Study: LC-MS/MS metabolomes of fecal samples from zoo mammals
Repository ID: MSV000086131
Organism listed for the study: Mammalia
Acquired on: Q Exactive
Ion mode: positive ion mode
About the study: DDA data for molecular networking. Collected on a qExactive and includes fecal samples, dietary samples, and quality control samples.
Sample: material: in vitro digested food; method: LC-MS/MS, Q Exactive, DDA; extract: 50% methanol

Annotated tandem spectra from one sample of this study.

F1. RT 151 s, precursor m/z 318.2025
strong (>30%): 173.1284 [C8H17N2O2+ (loss of C6H11NO3)]
medium (5-30%): 159.0764 [C6H11N2O3+ (loss of C8H17NO2)] 141.0658 [C6H9N2O2+ (loss of C8H19NO3)] 86.0964 [C5H12N+] 72.0808 [C4H10N+] 132.1019 [C6H14NO2+ (loss of C8H14N2O3)] 201.1233 [C9H17N2O3+ (loss of C5H11NO2)] 101.0709 [C4H9N2O+] 74.0601 [C3H8NO+] 187.0714 [C7H11N2O4+ (loss of C7H17NO)]
weak (<5%): 128.1069 129.1022 102.0549 84.0444
Call: C14H28N3O5+; most likely C14H27N3O5 as [M+H]+. No structure assigned. Likely class: Polypeptides. Confidence 0.99.
Candidates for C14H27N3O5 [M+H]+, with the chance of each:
  0.16 Thr-Val-Val, CC(C)C(NC(=O)C(NC(=O)C(N)C(C)O)C(C)C)C(=O)O
  0.03 Ser-Leu-Val, CC(C)CC(NC(=O)C(N)CO)C(=O)NC(C(=O)O)C(C)C
  0.81 none of these

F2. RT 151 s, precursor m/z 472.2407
strong (>30%): 155.0815 [C7H11N2O2+] 86.0964 [C5H12N+] 70.0652 [C4H8N+] 268.1654 [C13H22N3O3+]
medium (5-30%): 205.0818 [C7H13N2O5+] 240.1708 [C12H22N3O2+] 185.1284 [C9H17N2O2+] 311.2078 [C15H27N4O3+ (loss of C5H7NO5)] 127.0865 [C6H11N2O+] 171.1127 [C8H15N2O2+] 143.1178 [C7H15N2O+] 72.0808 [C4H10N+] 339.2023
weak (<5%): 84.0808 [C5H10N+]
Call: C20H34N5O8+; most likely C20H33N5O8 as [M+H]+. No structure assigned. Likely class: Polypeptides. Confidence 0.99.

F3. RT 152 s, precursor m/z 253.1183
strong (>30%): 166.0863 [C9H12NO2+ (loss of C3H5NO2)] 120.0808 [C8H10N+ (loss of C4H7NO4)] 60.0447 [C2H6NO+ (loss of C10H11NO3)]
medium (5-30%): 207.1127 [C11H15N2O2+ (loss of CH2O2)]
weak (<5%): 162.0915 [C10H12NO+ (loss of C2H5NO3)] 87.0553 156.0769 253.1180 [C12H17N2O4+ precursor] 70.0653 235.1053 149.0598 167.0896
Call: The ion is C12H17N2O4+. Possibly formed in the source. Confidence 1.00.

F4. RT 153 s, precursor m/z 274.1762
strong (>30%): 115.0866 [C5H11N2O+ (loss of C7H13NO3)] 72.0809 [C4H10N+] 86.0964 [C5H12N+ (loss of C7H12N2O4)] 132.1020 [C6H14NO2+ (loss of C6H10N2O2)] 143.0815 [C6H11N2O2+ (loss of C6H13NO2)] 70.0653 [C4H8N+] 175.1191
medium (5-30%): 203.1391 [C9H19N2O3+ (loss of C3H5NO)] 257.1609 129.1021 [C6H13N2O+ (loss of C6H11NO3)] 60.0559 215.1390 [C10H19N2O3+ (loss of C2H5NO)] 157.1334 [C8H17N2O+ (loss of C4H7NO3)] 175.1070 [C7H15N2O3+ (loss of C5H9NO)]
Call: C12H24N3O4+; most likely C12H23N3O4 as [M+H]+. No structure assigned. Confidence 0.97.

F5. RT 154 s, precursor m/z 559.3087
strong (>30%): 70.0652 [C4H8N+] 169.0972 [C8H13N2O2+] 288.1552 [C12H22N3O5+] 304.1501 [C12H22N3O6+] 141.1022 [C7H13N2O+] 185.0922 [C8H13N2O3+] 185.1283 [C9H17N2O2+]
medium (5-30%): 270.1447 [C12H20N3O4+] 86.0964 [C5H12N+] 183.1128 [C9H15N2O2+] 268.1291 [C12H18N3O4+] 157.1335 [C8H17N2O+] 157.0972 [C7H13N2O2+] 207.0975 [C7H15N2O5+]
Call: C24H43N6O9+; most likely C24H42N6O9 as [M+H]+. No structure assigned. Likely class: Polypeptides. Confidence 0.92.

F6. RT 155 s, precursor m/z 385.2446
strong (>30%): 169.1336 [C9H17N2O+] 70.0652 [C4H8N+] 197.1284 [C10H17N2O2+ (loss of C8H16N2O3)]
medium (5-30%): 72.0808 [C4H10N+] 189.1233 [C8H17N2O3+ (loss of C10H16N2O2)] 199.1441 [C10H19N2O2+ (loss of C8H14N2O3)] 171.1491 [C9H19N2O+] 215.1389 [C10H19N2O3+ (loss of C8H14N2O2)]
weak (<5%): 296.1966 [C15H26N3O3+ (loss of C3H7NO2)] 170.1371 198.1320
Call: C18H33N4O5+; most likely C18H32N4O5 as [M+H]+. No structure assigned. Confidence 0.98.

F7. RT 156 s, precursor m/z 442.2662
strong (>30%): 183.1492 [C10H19N2O+] 70.0652 [C4H8N+] 211.1440 [C11H19N2O2+]
medium (5-30%): 300.1916 [C14H26N3O4+ (loss of C6H10N2O2)] 187.1077 [C8H15N2O3+] 203.1389 [C9H19N2O3+] 240.1342 [C11H18N3O3+] 86.0965 [C5H12N+] 115.0866 [C5H11N2O+] 185.1284 [C9H17N2O2+] 169.0973 [C8H13N2O2+]
weak (<5%): 157.1337 [C8H17N2O+] 184.1527 143.0815 [C6H11N2O2+]
Call: C20H36N5O6+; most likely C20H35N5O6 as [M+H]+. No structure assigned. Confidence 0.94.

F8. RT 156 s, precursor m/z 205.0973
strong (>30%): 188.0706 [C11H10NO2+ (loss of NH3)] 146.0600 [C9H8NO+ (loss of C2H5NO)]
medium (5-30%): 144.0807 [C10H10N+ (loss of CH3NO2)] 159.0918 [C10H11N2+ (loss of CH2O2)] 189.0739 132.0807 [C9H10N+ (loss of C2H3NO2)]
weak (<5%): 170.0601 [C11H8NO+ (loss of H2O + NH3)] 118.0652 [C8H8N+ (loss of C3H5NO2)] 147.0636
Call: Putatively Tryptophan (C11H12N2O2, [M+H]+): c1ccc2c(CC(N)C(=O)O)c[nH]c2c1 Could also be O=C(O)CNCc1c[nH]c2ccccc12.

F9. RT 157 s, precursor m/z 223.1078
strong (>30%): 120.0808 [C8H10N+ phenylalanine immonium] 166.0863 [C9H12NO2+ (loss of C2H3NO)]
medium (5-30%): 177.1024 [C10H13N2O+ (loss of CH2O2)]
weak (<5%): 121.0842 149.0598 [C9H9O2+ (loss of C2H6N2O)] 167.0894
Call: Neutral formula C11H14N2O3 ([M+H]+); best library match Glycyl-L-phenylalanine, SMILES N(C(=O)CN)C(Cc1ccccc1)C(=O)O.

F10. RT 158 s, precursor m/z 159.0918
strong (>30%): 159.0917 [C10H11N2+ precursor] 132.0807 [C9H10N+ (loss of HCN)]
medium (5-30%): 130.0651 [C9H8N+ (loss of CH3N)] 142.0650 [C10H8N+ (loss of NH3)]
weak (<5%): 118.0652 [C8H8N+ (loss of C2H3N)] 133.0841 117.0575 115.0543
Call: The ion is C10H11N2+. Confidence 1.00.

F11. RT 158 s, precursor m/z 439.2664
strong (>30%): 223.1552 [C11H19N4O+] 110.0713 [C5H8N3+] 251.1500 [C12H19N4O2+ (loss of C8H16N2O3)]
medium (5-30%): 346.2233 [C18H28N5O2+ (loss of C2H7NO3)] 178.1338 [C10H16N3+] 138.0661 [C6H8N3O+] 86.0964 [C5H12N+] 199.1804 [C11H23N2O+] 206.1288 [C11H16N3O+]
weak (<5%): 227.1755 [C12H23N2O2+] 224.1586 252.1535 166.0611 189.1232
Call: C20H35N6O5+; most likely C20H34N6O5 as [M+H]+. No structure assigned. Confidence 1.00.

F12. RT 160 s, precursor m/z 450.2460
strong (>30%): 110.0713 [C5H8N3+] 308.1718 [C14H22N5O3+ (loss of C6H10N2O2)] 209.1032 [C9H13N4O2+] 280.1403 [C12H18N5O3+ (loss of C8H14N2O2)]
medium (5-30%): 308.1353 [C13H18N5O4+ (loss of C7H14N2O)] 262.1298 [C12H16N5O2+ (loss of C8H16N2O3)] 379.2091 [C17H27N6O4+ (loss of C3H5NO)] 181.1083 [C8H13N4O+] 290.1602 [C14H20N5O2+ (loss of C6H12N2O3)] 351.2144 [C16H27N6O3+ (loss of C4H5NO2)] 351.1766 [C15H23N6O4+ (loss of C5H9NO)] 138.0663 [C6H8N3O+] 237.0979 [C10H13N4O3+] 72.0809 [C4H10N+]
Call: C20H32N7O5+; most likely C20H31N7O5 as [M+H]+. No structure assigned. Confidence 0.99.
Candidates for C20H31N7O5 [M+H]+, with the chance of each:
  0.06 CC1NC(=O)C(C)NC(=O)C(C(C)C)NC(=O)C(C)NC(=O)C(Cc2cnc[nH]2)NC1=O (in silico)
  0.06 CC1NC(=O)C(C)NC(=O)C(Cc2cnc[nH]2)NC(=O)C(C)NC(=O)C(C(C)C)NC1=O (in silico)
  0.88 none of these

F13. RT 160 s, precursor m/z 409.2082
strong (>30%): 136.0757 [C8H10NO+]
medium (5-30%): 181.0970 [C9H13N2O2+] 120.0808 [C8H10N+] 166.0863 [C9H12NO2+] 228.1342 [C10H18N3O3+ (loss of C9H11NO3)] 86.0964 [C5H12N+] 229.1181 [C10H17N2O4+ (loss of C9H12N2O2)] 193.0971 [C10H13N2O2+] 181.0614 [C8H9N2O3+]
weak (<5%): 147.0439 [C9H7O2+] 239.1024 [C11H15N2O4+ (loss of C8H14N2O2)] 198.0872 [C8H12N3O3+] 275.1022 [C14H15N2O4+ (loss of C5H14N2O2)] 84.0444
Call: C19H29N4O6+; most likely C19H28N4O6 as [M+H]+. No structure assigned. Confidence 0.97.
Candidates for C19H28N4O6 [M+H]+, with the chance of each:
  0.50 Tyr-Gln-Val, CC(C)C(NC(=O)C(CCC(N)=O)NC(=O)C(N)Cc1ccc(O)cc1)C(=O)O
  0.50 none of these

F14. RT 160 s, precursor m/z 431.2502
strong (>30%): 86.0964 [C5H12N+] 199.1804 [C11H23N2O+]
medium (5-30%): 72.0808 [C4H10N+] 148.0603 [C5H10NO4+] 171.1128 [C8H15N2O2+] 261.1442 [C11H21N2O5+ (loss of C8H14N2O2)] 70.0652 [C4H8N+] 157.1335 [C8H17N2O+] 205.0819 [C7H13N2O5+] 185.1285 [C9H17N2O2+] 143.1180 [C7H15N2O+]
weak (<5%): 227.1749 [C12H23N2O2+] 228.1351 101.0711
Call: C19H35N4O7+; most likely C19H34N4O7 as [M+H]+. No structure assigned. Confidence 0.94.

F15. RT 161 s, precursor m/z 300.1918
strong (>30%): 70.0652 [C4H8N+] 229.1545 [C11H21N2O3+ (loss of C3H5NO)] 141.1022 [C7H13N2O+ (loss of C7H13NO3)]
medium (5-30%): 127.0866 169.0971 [C8H13N2O2+ (loss of C6H13NO2)] 183.1492 [C10H19N2O+ (loss of C4H7NO3)] 155.0815 86.0964 [C5H12N+] 244.1655 84.0808 [C5H10N+] 147.1127
weak (<5%): 129.1021 [C6H13N2O+ (loss of C8H13NO3)] 203.1391 130.0862
Call: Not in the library, but it fragments like diprotin A (CCC(C)C(N)C(=O)N1CCCC1C(=O)NC(C(=O)O)C(C)CC) offset by -42.0470 = -C3H6. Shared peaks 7, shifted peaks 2. Ion C14H26N3O4+, neutral C14H25N3O4. Treat the relationship as a lead only.

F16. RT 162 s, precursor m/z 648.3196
strong (>30%): 86.0964 [C5H12N+] 228.1342 [C10H18N3O3+] 143.1179 [C7H15N2O+] 171.1128 [C8H15N2O2+] 313.2232 [C15H29N4O3+]
medium (5-30%): 203.0661 [C7H11N2O5+] 343.1614 [C14H23N4O6+] 200.1390 [C9H18N3O2+] 183.1128 [C9H15N2O2+] 70.0651 [C4H8N+] 229.1179 [C10H17N2O4+] 286.1396 [C12H20N3O5+] 136.0757 [C8H10NO+] 175.0714 [C6H11N2O4+]
Call: The ion is C26H46N7O12+. Confidence 0.99.

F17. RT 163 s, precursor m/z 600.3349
strong (>30%): 226.1184 [C10H16N3O3+] 331.1608 [C13H23N4O6+] 70.0652 [C4H8N+]
medium (5-30%): 72.0808 [C4H10N+] 314.1339 [C13H20N3O6+] 234.1082 [C8H16N3O5+] 198.1236 [C9H16N3O2+] 115.0866 [C5H11N2O+] 216.0978 [C8H14N3O4+] 313.1505 [C13H21N4O5+] 217.0819 [C8H13N2O5+] 171.1127 [C8H15N2O2+] 332.1639
weak (<5%): 86.0965 [C5H12N+]
Call: C26H46N7O9+; most likely C26H45N7O9 as [M+H]+. No structure assigned. Confidence 0.96.

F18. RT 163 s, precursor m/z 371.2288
strong (>30%): 229.1545 [C11H21N2O3+ (loss of C6H10N2O2)] 70.0652 [C4H8N+]
medium (5-30%): 169.0970 [C8H13N2O2+] 115.0866 [C5H11N2O+] 215.1390 [C10H19N2O3+ (loss of C7H12N2O2)] 84.0808 [C5H10N+] 183.1492 [C10H19N2O+ (loss of C7H12N2O4)] 155.0815 [C7H11N2O2+] 86.0964 [C5H12N+] 141.1021 [C7H13N2O+] 143.0815 [C6H11N2O2+] 230.1578
weak (<5%): 129.1022 72.0808
Call: C17H31N4O5+; most likely C17H30N4O5 as [M+H]+. No structure assigned. Confidence 0.98.
Candidates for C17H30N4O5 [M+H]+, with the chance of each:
  0.13 CCC(C)C(NC(=O)C1CCCN1C(=O)C(C)NC(=O)C(C)N)C(=O)O
  0.04 CC(C)CC(NC(=O)C1CCCN1C(=O)C(C)NC(=O)C(C)N)C(=O)O
  0.83 none of these

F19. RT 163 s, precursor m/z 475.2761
strong (>30%): 86.0964 [C5H12N+] 249.1080 [C9H17N2O6+] 199.1803 [C11H23N2O+] 148.0603 [C5H10NO4+]
medium (5-30%): 231.0975 [C9H15N2O5+] 227.1753 [C12H23N2O2+] 344.1813 [C15H26N3O6+ (loss of C6H13NO2)] 74.0601 [C3H8NO+] 72.0808 [C4H10N+] 215.1388 [C10H19N2O3+] 259.0923 [C10H15N2O6+] 70.0653 [C4H8N+]
weak (<5%): 84.0443 [C4H6NO+] 187.1439 [C9H19N2O2+]
Call: C21H39N4O8+; most likely C21H38N4O8 as [M+H]+. No structure assigned. Confidence 0.99.
Candidates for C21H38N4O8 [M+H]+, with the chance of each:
  0.14 CCC(C)C(N)C(=O)NC(CC(C)C)C(=O)NC(C(=O)NC(CCC(=O)O)C(=O)O)C(C)O
  0.08 CCC(C)C(N)C(=O)NC(C(=O)NC(C(=O)NC(CCC(=O)O)C(=O)O)C(C)O)C(C)CC (in silico)
  0.03 CCC(C)C(NC(=O)C(N)CC(C)C)C(=O)NC(C(=O)NC(CCC(=O)O)C(=O)O)C(C)O (in silico)
  0.75 none of these

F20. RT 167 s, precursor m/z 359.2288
strong (>30%): 72.0808 [C4H10N+] 70.0652 [C4H8N+] 143.1179 [C7H15N2O+] 86.0964 [C5H12N+]
medium (5-30%): 189.1233 [C8H17N2O3+ (loss of C8H14N2O2)] 171.1128 [C8H15N2O2+ (loss of C8H16N2O3)] 199.1076 [C9H15N2O3+ (loss of C7H16N2O2)] 197.1283 [C10H17N2O2+ (loss of C6H14N2O3)] 118.0863 [C5H12NO2+] 196.1443 [C10H18N3O+ (loss of C6H13NO4)] 227.1023 [C10H15N2O4+ (loss of C6H16N2O)] 129.1021 [C6H13N2O+] 243.1337 [C11H19N2O4+ (loss of C5H12N2O)] 71.0685
Call: C16H31N4O5+; most likely C16H30N4O5 as [M+H]+. No structure assigned. Confidence 0.94.
Candidates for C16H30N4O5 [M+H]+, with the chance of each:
  0.15 CCC(C)C(N)C(=O)NCC(=O)NC(C(=O)NC(C)C(=O)O)C(C)C (in silico)
  0.03 CC(C)CC(N)C(=O)NCC(=O)NC(C(=O)NC(C)C(=O)O)C(C)C (in silico)
  0.82 none of these

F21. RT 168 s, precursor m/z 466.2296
strong (>30%): 193.0971 [C10H13N2O2+] 136.0757 [C8H10NO+] 143.1179 [C7H15N2O+] 70.0653 [C4H8N+] 171.1128 [C8H15N2O2+]
medium (5-30%): 221.0920 [C11H13N2O3+] 86.0964 [C5H12N+] 228.1341 [C10H18N3O3+] 279.1338 [C14H19N2O4+ (loss of C7H13N3O3)] 239.1026 [C11H15N2O4+] 187.1441 [C9H19N2O2+] 261.1593 [C15H21N2O2+] 345.1921 [C18H25N4O3+ (loss of C3H7NO4)] 72.0809 [C4H10N+]
Call: C21H32N5O7+; most likely C21H31N5O7 as [M+H]+. No structure assigned. Likely class: Polypeptides. Confidence 0.99.
Candidates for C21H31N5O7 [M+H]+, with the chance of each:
  0.12 CC(C)CC(NC(=O)CN)C(=O)NCC(=O)NC(Cc1ccc(O)cc1)C(=O)NCC(=O)O (in silico)
  0.88 none of these

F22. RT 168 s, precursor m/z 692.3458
strong (>30%): 72.0808 [C4H10N+] 215.1026 [C9H15N2O4+] 219.1338 [C9H19N2O4+] 74.0601 [C3H8NO+] 159.0764 [C6H11N2O3+] 189.0870 [C7H13N2O4+] 242.1135 [C10H16N3O4+] 357.1397 217.0817 [C8H13N2O5+] 171.0762 [C7H11N2O3+] 260.1238 [C10H18N3O5+]
medium (5-30%): 228.0979 [C9H14N3O4+] 187.1077 [C8H15N2O3+] 329.1453 [C13H21N4O6+]
Call: C28H50N7O13+; most likely C28H49N7O13 as [M+H]+. No structure assigned. Confidence 0.98.

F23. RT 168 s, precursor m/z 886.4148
strong (>30%): 183.1492 [C10H19N2O+] 211.1440 [C11H19N2O2+] 86.0964 [C5H12N+] 340.1863 [C16H26N3O5+] 244.0926 [C9H14N3O5+] 70.0652 [C4H8N+] 472.2398 286.1395 [C12H20N3O5+] 243.1338 [C11H19N2O4+]
medium (5-30%): 227.1022 [C10H15N2O4+] 262.1032 [C9H16N3O6+] 455.2110 245.0762 [C9H13N2O6+] 227.0667
Call: C37H60N9O16+; most likely C37H59N9O16 as [M+H]+. No structure assigned. Confidence 0.92.

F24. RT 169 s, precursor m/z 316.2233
strong (>30%): 86.0964 [C5H12N+] 72.0808 [C4H10N+] 171.1492 [C9H19N2O+ (loss of C6H11NO3)] 199.1804 [C11H23N2O+ (loss of C4H7NO3)]
medium (5-30%): 199.1440 [C10H19N2O2+ (loss of C5H11NO2)] 217.1546 [C10H21N2O3+ (loss of C5H9NO)] 203.1391 [C9H19N2O3+ (loss of C6H11NO)] 70.0653 [C4H8N+]
weak (<5%): 116.0706 [C5H10NO2+] 173.1292 227.1756 172.1525 188.0704 200.1832
Call: C15H30N3O4+; most likely C15H29N3O4 as [M+H]+. No structure assigned. Confidence 0.98.

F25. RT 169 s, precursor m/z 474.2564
strong (>30%): 86.0964 [C5H12N+] 143.1179 [C7H15N2O+] 228.1342 [C10H18N3O3+]
medium (5-30%): 171.1127 [C8H15N2O2+] 200.1393 [C9H18N3O2+] 313.2232 [C15H29N4O3+ (loss of C5H7NO5)] 183.1129 [C9H15N2O2+] 72.0809 [C4H10N+] 182.1288 [C9H16N3O+] 132.1019 [C6H14NO2+] 70.0653 [C4H8N+] 247.1283 [C10H19N2O5+]
weak (<5%): 87.0997 210.1237
Call: C20H36N5O8+; most likely C20H35N5O8 as [M+H]+. No structure assigned. Confidence 0.92.

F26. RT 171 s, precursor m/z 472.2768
strong (>30%): 86.0964 [C5H12N+] 70.0652 [C4H8N+] 185.0920 [C8H13N2O3+] 167.0815 [C8H11N2O2+] 169.0971 [C8H13N2O2+] 280.1654 [C14H22N3O3+ (loss of C7H16N2O4)] 298.1762 [C14H24N3O4+ (loss of C7H14N2O3)]
medium (5-30%): 72.0808 [C4H10N+] 157.0974 [C7H13N2O2+] 175.1079 [C7H15N2O3+] 185.1647 [C10H21N2O+] 141.1023 [C7H13N2O+] 213.1595 [C11H21N2O2+] 84.0809 [C5H10N+]
Call: C21H38N5O7+; most likely C21H37N5O7 as [M+H]+. No structure assigned. Confidence 0.96.
Candidates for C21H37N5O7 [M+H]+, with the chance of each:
  0.10 CCC(C)C(NC(=O)C(CO)NC(=O)C1CCCN1)C(=O)NC(C(=O)NCC(=O)O)C(C)C (in silico)
  0.03 CC(C)CC(NC(=O)C(CO)NC(=O)C1CCCN1)C(=O)NC(C(=O)NCC(=O)O)C(C)C (in silico)
  0.87 none of these

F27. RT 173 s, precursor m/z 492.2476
strong (>30%): 230.1134 [C9H16N3O4+] 119.0815 [C4H11N2O2+] 70.0652 [C4H8N+] 74.0601 [C3H8NO+] 279.1335 [C14H19N2O4+] 86.0965 [C5H12N+] 195.0762 [C9H11N2O3+]
medium (5-30%): 72.0808 [C4H10N+] 150.0583 [C5H12NO2S+] 202.1185 [C8H16N3O3+] 84.0444 [C4H6NO+] 263.1424 212.1027 [C9H14N3O3+] 56.0498 [C3H6N+]
Call: C20H38N5O7S+; most likely C20H37N5O7S as [M+H]+. No structure assigned. Confidence 0.98.
Candidates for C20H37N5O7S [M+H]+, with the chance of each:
  0.11 CSCCC(NC(=O)C(CC(C)C)NC(=O)C(CCC(N)=O)NC(=O)C(N)C(C)O)C(=O)O (in silico)
  0.07 CCC(C)C(NC(=O)C(CCC(N)=O)NC(=O)C(N)C(C)O)C(=O)NC(CCSC)C(=O)O (in silico)
  0.82 none of these

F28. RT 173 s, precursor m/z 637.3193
strong (>30%): 185.0920 [C8H13N2O3+] 70.0652 [C4H8N+] 86.0964 [C5H12N+] 167.0815 [C8H11N2O2+] 280.1653 [C14H22N3O3+] 207.1127 [C11H15N2O2+]
medium (5-30%): 403.2184 [C17H31N4O7+] 201.1232 [C9H17N2O3+] 157.0972 [C7H13N2O2+] 219.1338 [C9H19N2O4+] 136.0757 [C8H10NO+] 298.1756 [C14H24N3O4+] 235.1075 [C12H15N2O3+] 173.1284 [C8H17N2O2+]
Call: C29H45N6O10+; most likely C29H44N6O10 as [M+H]+. No structure assigned. Confidence 0.99.

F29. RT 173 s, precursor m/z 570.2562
strong (>30%): 70.0652 [C4H8N+] 279.1337 [C14H19N2O4+]
medium (5-30%): 193.0971 [C10H13N2O2+] 221.0918 [C11H13N2O3+] 169.0971 [C8H13N2O2+] 141.1024 [C7H13N2O+] 136.0757 [C8H10NO+] 280.1371
weak (<5%): 86.0964 [C5H12N+] 182.0812 183.1492 72.0808 350.1703 233.1292
Call: The ion is C28H36N5O8+. Confidence 0.99.

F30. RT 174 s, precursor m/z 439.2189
strong (>30%): 136.0757 [C8H10NO+] 223.1076 [C11H15N2O3+] 132.1019 [C6H14NO2+]
medium (5-30%): 86.0964 [C5H12N+] 189.1233 [C8H17N2O3+] 178.0863 [C10H12NO2+] 143.1179 [C7H15N2O+] 145.0607 [C5H9N2O3+] 233.0919 [C12H13N2O3+] 251.1029 [C12H15N2O4+ (loss of C8H16N2O3)] 276.1554 [C11H22N3O5+ (loss of C9H9NO2)] 290.1133 [C14H16N3O4+ (loss of C6H15NO3)]
weak (<5%): 70.0652 [C4H8N+] 110.0712 [C5H8N3+]
Call: C20H31N4O7+; most likely C20H30N4O7 as [M+H]+. No structure assigned. Confidence 1.00.
